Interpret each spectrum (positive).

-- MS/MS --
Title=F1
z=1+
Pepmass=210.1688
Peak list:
57.0335 | 63 = C3H5O+
59.0491 | 1000 = C3H7O+
117.0903 | 260 = C6H13O2+
123.0797 | 44
147.0795 | 32
151.0745 | 133
165.0899 | 65
166.0489 | 96
169.0849 | 82
178.0852 | 52
192.1003 | 34
192.1373 | 37
193.0845 | 67
193.1427 | 97 = C9H21O4+
Annotation: Likely formula C9H20O4 ([M+NH4]+, ion C9H24NO4+). Class: Organooxygen compounds. Confidence 0.99. Retention 202 s.

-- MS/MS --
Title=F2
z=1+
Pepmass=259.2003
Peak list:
69.0696 | 87 = C5H9+
96.0801 | 42 = C6H10N+
97.0643 | 38 = C6H9O+
114.0907 | 587 = C6H12NO+
129.0903 | 140 = C7H13O2+
146.1167 | 403 = C7H16NO2+
156.1373 | 49 = C9H18NO+
227.1742 | 56 = C12H23N2O2+
241.1897 | 36 = C13H25N2O2+
242.1736 | 753 = C13H24NO3+
259.2003 | 1000 = C13H27N2O3+ (precursor)
Annotation: Likely formula C13H26N2O3 ([M+H]+, ion C13H27N2O3+). Class: Fatty Acyls. Confidence 0.98. Retention 203 s.
Chance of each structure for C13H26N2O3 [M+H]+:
methyl 6-(6-aminohexanoylamino)hexanoate, COC(=O)CCCCCNC(=O)CCCCCN (in silico) 21%
something else 79%

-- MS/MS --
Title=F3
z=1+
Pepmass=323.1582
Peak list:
114.0907 | 66 = C6H12NO+
202.1218 | 54 = C13H16NO+
209.1637 | 94 = C12H21N2O+
210.1669 | 170
233.1288 | 61
246.1109 | 67 = C14H16NO3+
273.1218 | 141 = C15H17N2O3+
274.1057 | 80 = C15H16NO4+
287.1376 | 185 = C16H19N2O3+
291.1320 | 125 = C15H19N2O4+
305.1090 | 115
305.1475 | 263 = C16H21N2O4+
306.1320 | 116 = C16H20NO5+
323.1577 | 1000 = C16H23N2O5+ (precursor)
Annotation: The ion is C16H23N2O5+. Confidence 0.98. Retention 205 s.

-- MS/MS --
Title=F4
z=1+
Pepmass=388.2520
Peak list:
87.0434 | 36
89.0592 | 1000 = C4H9O2+ from *CCOCCO
133.0852 | 644 = C6H13O3+ from *CCOCCOCCO
177.1112 | 233 = C8H17O4+ from *CCOCCOCCOCCO
221.1369 | 39
327.1992 | 37
371.2257 | 332 = C16H35O9+
Annotation: Best structure, with high confidence: Octaethylene glycol, OCCOCCOCCOCCOCCOCCOCCOCCO (C16H34O9, [M+NH4]+). Class: Organooxygen compounds. Confidence 0.92. Retention 205 s.
Chance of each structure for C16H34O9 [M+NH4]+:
Octaethylene glycol, OCCOCCOCCOCCOCCOCCOCCOCCO 92%
something else 8%

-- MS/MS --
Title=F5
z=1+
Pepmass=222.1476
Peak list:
68.0492 | 54 = C4H6N+
99.0436 | 39 = C5H7O2+
106.0646 | 36 = C7H8N+
108.0801 | 109 = C7H10N+
122.0957 | 51 = C8H12N+
150.0905 | 210 = C9H12NO+
176.1422 | 29 = C12H18N+
177.0894 | 25 = C11H13O2+
179.1056 | 48 = C11H15O2+
194.1167 | 31 = C11H16NO2+
194.1528 | 40 = C12H20NO+
204.1009 | 120
204.1372 | 161 = C13H18NO+
222.1475 | 1000 = C13H20NO2+ (precursor)
Annotation: The ion is C13H20NO2+. Confidence 1.00. Retention 209 s.

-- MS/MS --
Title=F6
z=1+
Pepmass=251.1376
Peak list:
87.0436 | 45 = C4H7O2+
91.0537 | 60 = C7H7+
92.0569 | 39
104.0701 | 68 = C4H10NO2+
105.0693 | 132 = C8H9+
120.0801 | 1000 = C8H10N+
122.0957 | 110 = C8H12N+
150.0905 | 35
191.1188 | 36
206.1164 | 53 = C12H16NO2+
219.1118 | 154 = C12H15N2O2+
233.1286 | 73
234.1111 | 134 = C13H16NO3+
251.1377 | 958 = C13H19N2O3+ (precursor)
Annotation: The ion is C13H19N2O3+. Class: Carboxylic acids and derivatives. Confidence 1.00. Retention 205 s.

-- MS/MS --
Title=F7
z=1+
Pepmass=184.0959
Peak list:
69.0332 | 56 = C4H5O+
82.0647 | 83 = C5H8N+
85.0279 | 153 = C4H5O2+
97.0643 | 72 = C6H9O+
110.0594 | 1000 = C6H8NO+
124.0750 | 716 = C7H10NO+
125.0591 | 527 = C7H9O2+
139.0746 | 65 = C8H11O2+
142.0856 | 379 = C7H12NO2+
152.0697 | 572 = C8H10NO2+
166.0847 | 115 = C9H12NO2+
166.1581 | 68
167.0692 | 54 = C9H11O3+
184.0960 | 666 = C9H14NO3+ (precursor)
Annotation: Likely formula C9H13NO3 ([M+H]+, ion C9H14NO3+). Confidence 0.78. Retention 204 s.

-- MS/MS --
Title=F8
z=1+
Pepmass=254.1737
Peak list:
72.0803 | 18 = C4H10N+
96.0801 | 13 = C6H10N+
101.0591 | 20 = C5H9O2+
114.0907 | 31 = C6H12NO+
152.1061 | 14 = C9H14NO+
194.0783 | 18
208.0948 | 15
208.1680 | 11 = C13H22NO+
218.1527 | 131 = C14H20NO+
222.0751 | 13
236.0914 | 22
236.1262 | 20
236.1630 | 142 = C14H22NO2+
254.1736 | 1000 = C14H24NO3+ (precursor)
Annotation: Likely formula C14H23NO3 ([M+H]+, ion C14H24NO3+). Confidence 0.83. Retention 207 s.

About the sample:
Source given for the study: environmental samples
Study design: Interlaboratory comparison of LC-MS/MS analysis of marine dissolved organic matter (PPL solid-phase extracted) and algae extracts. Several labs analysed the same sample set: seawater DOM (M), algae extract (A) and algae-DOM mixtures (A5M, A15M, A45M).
Run details: extract: PPL solid-phase extraction; method: laboratory 30; material: algae extract 45% in marine DOM
Title: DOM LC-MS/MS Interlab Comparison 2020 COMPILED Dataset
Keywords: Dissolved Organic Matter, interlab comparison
